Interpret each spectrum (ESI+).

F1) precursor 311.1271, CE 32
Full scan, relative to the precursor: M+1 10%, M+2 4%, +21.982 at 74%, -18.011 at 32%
90.055 6 C3H8NO2+
110.027 17 C2H8NO2S+
134.027 21 C4H8NO2S+
152.039 5 C4H10NO3S+
163.053 9 C5H11N2O2S+
181.064 100 C5H13N2O3S+
265.127 3
293.117 27 C11H21N2O5S+
311.130 6 precursor
What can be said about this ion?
Likely formula C11H22N2O6S ([M+H]+, ion C11H23N2O6S+). Retention 3.7 min.
Ranked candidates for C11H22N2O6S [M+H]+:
  CC(C)(CO)C(O)C(=O)NCCC(=O)NCCS(=O)O (in silico), p=20%
  something else, p=80%

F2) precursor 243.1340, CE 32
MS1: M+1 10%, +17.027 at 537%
83.061 14 C4H7N2+
84.045 69 C4H6NO+
84.081 4
84.960 7
86.096 96 C5H12N+
104.107 25 C5H14NO+
110.071 18
129.067 9 C5H9N2O2+
130.050 3
132.102 100 C6H14NO2+
132.125 4
141.066 10 C6H9N2O2+
168.928 3
183.913 4
184.912 15
196.922 6
197.128 93 C10H17N2O2+
198.113 6 C10H16NO3+
200.919 4
208.041 3
210.991 6
214.931 5
216.916 9
220.882 4
224.920 6
225.127 4
226.002 4
228.945 5
229.000 33
230.998 4
Which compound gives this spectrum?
Ion formula C11H19N2O4+; adduct and structure open. Retention 3.7 min.

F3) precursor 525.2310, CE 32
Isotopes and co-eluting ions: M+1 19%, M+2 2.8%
60.045 39 C2H6NO+
83.061 15 C4H7N2+
84.044 38 C4H6NO+
84.081 7 C5H10N+
101.071 69 C4H9N2O+
105.066 82 C3H9N2O2+
110.071 17 C5H8N3+
129.066 9 C5H9N2O2+
136.075 31 C8H10NO+
153.066 4
164.034 9 C8H6NO3+
165.055 12 C9H9O3+
181.060 30 C8H9N2O3+
182.082 33 C9H12NO3+
188.106 4 C12H14NO+
198.087 7 C8H12N3O3+
199.073 13
212.105 4
216.050 4
216.098 93 C8H14N3O4+
233.125 10 C8H17N4O4+
240.099 8 C10H14N3O4+
247.108 28 C13H15N2O3+
292.129 100 C14H18N3O4+
292.199 6
293.113 62 C14H17N2O5+
293.188 4
310.140 62 C14H20N3O5+
327.131 13 C13H19N4O6+
344.157 31 C13H22N5O6+
404.150 7
437.196 5
450.195 5
508.211 4
525.235 7 precursor
What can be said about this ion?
Likely formula C22H32N6O9 ([M+H]+, ion C22H33N6O9+). Class: Polypeptides. Retention 3.7 min.
Ranked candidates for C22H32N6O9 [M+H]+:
  NC(=O)CCC(NC(=O)C(N)CO)C(=O)NC(CCC(N)=O)C(=O)NC(Cc1ccc(O)cc1)C(=O)O (in silico), p=21%
  something else, p=79%

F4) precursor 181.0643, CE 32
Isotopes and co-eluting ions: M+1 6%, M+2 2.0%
72.044 7 C3H6NO+
74.006 3
84.960 20
90.055 27 C3H8NO2+
92.016 17 C2H6NOS+
100.076 18 C5H10NO+
102.055 5 C4H8NO2+
105.935 8
106.992 4
110.027 88 C2H8NO2S+
111.023 4
115.087 5 C5H11N2O+
116.094 17
121.008 6
134.027 89 C4H8NO2S+
139.018 3
148.084 8
149.023 4
149.961 9
152.038 16 C4H10NO3S+
163.055 21
164.038 8 C5H10NO3S+
181.064 100 precursor
Annotation?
Likely formula C5H12N2O3S ([M+H]+, ion C5H13N2O3S+). Retention 3.7 min.
Ranked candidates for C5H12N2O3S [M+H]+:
  NCCC(=O)NCCS(=O)O (in silico), p=15%
  something else, p=85%

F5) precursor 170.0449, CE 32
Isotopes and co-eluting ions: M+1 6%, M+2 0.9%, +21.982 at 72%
95.013 100 C5H3O2+ from *C(=O)c1ccco1
124.040 59 C6H6NO2+
152.035 9 C7H6NO3+
170.046 3 precursor
What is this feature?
[M+H]+ of C7H7NO4: N-(2-furoyl)glycine, O=C(O)CNC(=O)c1ccco1. Retention 3.7 min.
Ranked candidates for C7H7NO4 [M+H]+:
  N-(2-furoyl)glycine, O=C(O)CNC(=O)c1ccco1, p=96%
  something else, p=4%

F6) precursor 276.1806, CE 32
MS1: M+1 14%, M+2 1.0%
60.081 8 C3H10N+
69.070 15 C5H9+
85.028 67 C4H5O2+
97.065 7 C6H9O+
115.075 49 C6H11O2+
144.102 4 C7H14NO2+
199.097 14 C10H15O4+
276.181 100 precursor
Which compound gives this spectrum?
CAR 6:0;O, C13H25NO5, [M+H]+; acylcarnitine by its class-specific fragments. Retention 3.6 min.

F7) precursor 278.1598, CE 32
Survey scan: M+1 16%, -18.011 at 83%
60.081 3
69.070 9 C5H9+
70.065 9 C4H8N+
84.045 8 C4H6NO+
85.028 19 C4H5O2+
86.032 8
86.097 21 C5H12N+
87.032 10
98.096 5 C6H12N+
112.088 6
115.074 13
116.080 7
117.081 9
132.103 3
140.107 6 C8H14NO+
145.074 14
154.062 3
196.133 10 C11H18NO2+
209.091 3
214.144 77 C11H20NO3+
222.129 6
232.155 20 C11H22NO4+
242.139 50 C12H20NO4+
260.150 100 C12H22NO5+
What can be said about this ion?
Likely formula C12H23NO6 ([M+H]+, ion C12H24NO6+). Retention 3.6 min.

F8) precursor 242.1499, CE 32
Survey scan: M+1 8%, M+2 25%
55.934 3
83.060 57 C4H7N2+
86.097 5 C5H12N+
129.066 3 C5H9N2O2+
132.102 3 C6H14NO2+
140.107 2 C8H14NO+
165.902 2
183.912 40
185.928 2
196.063 5
196.144 20 C10H18N3O+
196.921 5
197.129 2
201.923 13
203.939 2
213.924 2
214.931 2
219.933 3
227.939 11
229.002 2
229.919 3
242.150 100 precursor
Identity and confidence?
Ion formula C11H20N3O3+; adduct and structure open. This ion alone may not settle the call. Retention 3.7 min.

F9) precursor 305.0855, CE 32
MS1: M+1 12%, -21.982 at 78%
173.044 100 C6H6N4NaO+
305.086 18 precursor
What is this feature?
Likely formula C11H14N4O5 ([M+Na]+, ion C11H14N4NaO5+). Retention 3.6 min.

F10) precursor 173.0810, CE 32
85.029 100 C4H5O2+
159.013 12
What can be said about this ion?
Ion formula C8H13O4+; adduct and structure open. Possibly formed in the source. Retention 3.7 min.

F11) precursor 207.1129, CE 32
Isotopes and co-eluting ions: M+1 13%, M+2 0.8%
60.045 8 C2H6NO+
70.029 7 C3H4NO+
87.055 67 C3H7N2O+
105.070 9 C8H9+
117.070 7 C9H9+
119.073 5
120.081 92 C8H10N+
132.081 3
133.066 3
134.096 11 C9H12N+
144.081 91 C10H10N+
146.097 6 C10H12N+
162.092 100 C10H12NO+
207.113 77 precursor
Annotation?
Ion formula C11H15N2O2+; adduct and structure open. Possibly formed in the source. Retention 3.7 min.

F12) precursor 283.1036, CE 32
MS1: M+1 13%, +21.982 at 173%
151.062 100 C6H7N4O+
267.005 6
268.923 7
268.983 16
What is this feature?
Likely formula C11H14N4O5 ([M+H]+, ion C11H15N4O5+). This ion alone may not settle the call. Retention 3.7 min.

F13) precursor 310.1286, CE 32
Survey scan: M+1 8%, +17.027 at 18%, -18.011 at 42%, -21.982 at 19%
85.028 9 C4H5O2+
91.054 24 C7H7+
97.029 7 C5H5O2+
99.044 5 C5H7O2+
103.054 7 C8H7+
105.070 6 C8H9+
107.049 5 C7H7O+
119.073 4
120.081 51 C8H10N+
127.039 12 C6H7O3+
130.049 4
131.049 10 C9H7O+
132.081 8 C9H10N+
136.076 12 C8H10NO+
144.082 8
146.097 8 C10H12N+
147.076 8
156.081 10 C11H10N+
158.096 5 C11H12N+
162.092 14 C10H12NO+
166.086 22 C9H12NO2+
174.091 25 C11H12NO+
186.092 6 C12H12NO+
192.102 13 C11H14NO2+
198.090 4
208.097 13 C11H14NO3+
213.123 4
220.097 29 C12H14NO3+
228.102 6 C14H14NO2+
232.098 5 C13H14NO3+
244.097 13 C14H14NO3+
246.112 23 C14H16NO3+
264.123 78 C14H18NO4+
274.107 4 C15H16NO4+
292.118 44 C15H18NO5+
310.128 100 precursor
Which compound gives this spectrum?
Ion formula C15H20NO6+; adduct and structure open. Retention 3.6 min.

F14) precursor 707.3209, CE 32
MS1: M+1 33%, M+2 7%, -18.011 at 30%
72.081 35 C4H10N+
74.060 15 C3H8NO+
84.044 46 C4H6NO+
102.055 33 C4H8NO2+
110.072 10 C5H8N3+
129.066 89 C5H9N2O2+
147.077 29 C5H11N2O3+
153.067 9 C7H9N2O2+
159.112 10
163.072 15
167.081 11 C8H11N2O2+
171.077 22 C7H11N2O3+
187.108 16 C8H15N2O3+
189.087 12 C7H13N2O4+
195.077 20 C9H11N2O3+
212.103 24 C9H14N3O3+
213.088 12
230.114 11 C9H16N3O4+
240.098 100 C10H14N3O4+
258.106 49
270.146 25
323.137 11 C15H15N8O+
341.148 40 C15H17N8O2+
359.157 12
366.143 12
392.157 63
410.170 48
428.180 23 C19H28N2O9+•
446.186 10 C16H32NO13+
450.221 15 C17H32N5O9+
507.033 9
509.240 35
517.260 11 C20H41N2O13+
527.252 43 C15H39N6O14+
545.259 16
Which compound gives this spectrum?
Likely formula C27H46N8O14 ([M+H]+, ion C27H47N8O14+). Retention 3.7 min.

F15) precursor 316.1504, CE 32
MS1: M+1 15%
70.065 9 C4H8N+
84.045 5 C4H6NO+
86.096 4 C5H12N+
116.071 100 C5H10NO2+
130.050 5 C5H8NO3+
183.076 3
187.108 54 C8H15N2O3+
201.087 28 C8H13N2O4+
Identity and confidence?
Likely formula C13H21N3O6 ([M+H]+, ion C13H22N3O6+). Retention 3.6 min.
Ranked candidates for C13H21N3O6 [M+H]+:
  CC(NC(=O)CCC(N)C(=O)O)C(=O)N1CCCC1C(=O)O (in silico), p=21%
  Glu-Ala-Pro, CC(NC(=O)C(N)CCC(=O)O)C(=O)N1CCCC1C(=O)O, p=6%
  something else, p=73%

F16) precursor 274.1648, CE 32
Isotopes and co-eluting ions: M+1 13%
60.081 6 C3H10N+
71.049 54 C4H7O+
85.029 18 C4H5O2+
113.060 5 C6H9O2+
131.070 7 C6H11O3+
144.102 3 C7H14NO2+
145.050 2
215.092 15 C10H15O5+
274.165 100 precursor
Best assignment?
Likely formula C13H23NO5 ([M+H]+, ion C13H24NO5+). Retention 3.7 min.

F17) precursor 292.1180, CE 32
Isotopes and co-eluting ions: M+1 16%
71.049 2 C4H7O+
81.034 2 C5H5O+
84.045 2
91.055 6 C7H7+
97.028 4 C5H5O2+
99.044 11 C5H7O2+
101.023 7 C4H5O3+
103.054 4 C8H7+
105.070 2 C8H9+
107.050 2
109.029 2 C6H5O2+
112.039 1
117.055 11 C5H9O3+
120.081 40 C8H10N+
127.040 1
131.049 4 C9H7O+
144.065 2 C6H10NO3+
146.096 18 C10H12N+
156.079 3
158.095 2
166.087 3 C9H12NO2+
174.090 2
186.091 3 C12H12NO+
192.102 46 C11H14NO2+
198.093 3
219.870 1
228.102 4 C14H14NO2+
232.096 2
244.096 12
246.113 28 C14H16NO3+
261.889 3
264.124 5 C14H18NO4+
274.105 3
277.921 3
292.118 100 precursor
Which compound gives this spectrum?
Ion formula C15H18NO5+; adduct and structure open. Retention 3.6 min.

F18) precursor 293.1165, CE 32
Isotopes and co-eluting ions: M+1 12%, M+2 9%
81.946 1
84.044 3 C4H6NO+
100.039 2 C4H6NO2+
100.076 3 C5H10NO+
102.057 1
111.055 2 C5H7N2O+
124.075 1
125.071 2 C6H9N2O+
126.080 3
128.070 1 C6H10NO2+
130.086 3 C6H12NO2+
130.978 1
132.958 1 C3HO4S+
134.027 6 C4H8NO2S+
142.087 4 C7H12NO2+
145.099 2
146.027 3 C5H8NO2S+
156.102 4 C8H14NO2+
157.110 10
163.053 8 C5H11N2O2S+
173.037 1 C6H9N2O2S+
184.096 8 C9H14NO3+
189.099 10
191.050 8
195.113 1 C10H15N2O2+
202.108 7 C9H16NO4+
202.964 2
213.123 11 C10H17N2O3+
227.140 2 C11H19N2O3+
228.146 4
246.955 2
247.072 2
260.137 5
262.988 2
275.106 2 C11H19N2O4S+
293.117 100 precursor
What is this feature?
Ion formula C11H21N2O5S+; adduct and structure open. This ion alone may not settle the call. Retention 3.7 min.

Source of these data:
Organism or sample type: Homo sapiens
MS platform: Thermo Q Exactive HF-X Orbitrap
Study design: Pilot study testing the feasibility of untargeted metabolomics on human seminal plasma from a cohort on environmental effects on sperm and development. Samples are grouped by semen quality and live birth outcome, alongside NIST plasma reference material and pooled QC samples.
Birth outcome: Live birth
Clinical group: low semen quality
Material: seminal plasma
Sample metadata: seminal quality: LSQ
Title: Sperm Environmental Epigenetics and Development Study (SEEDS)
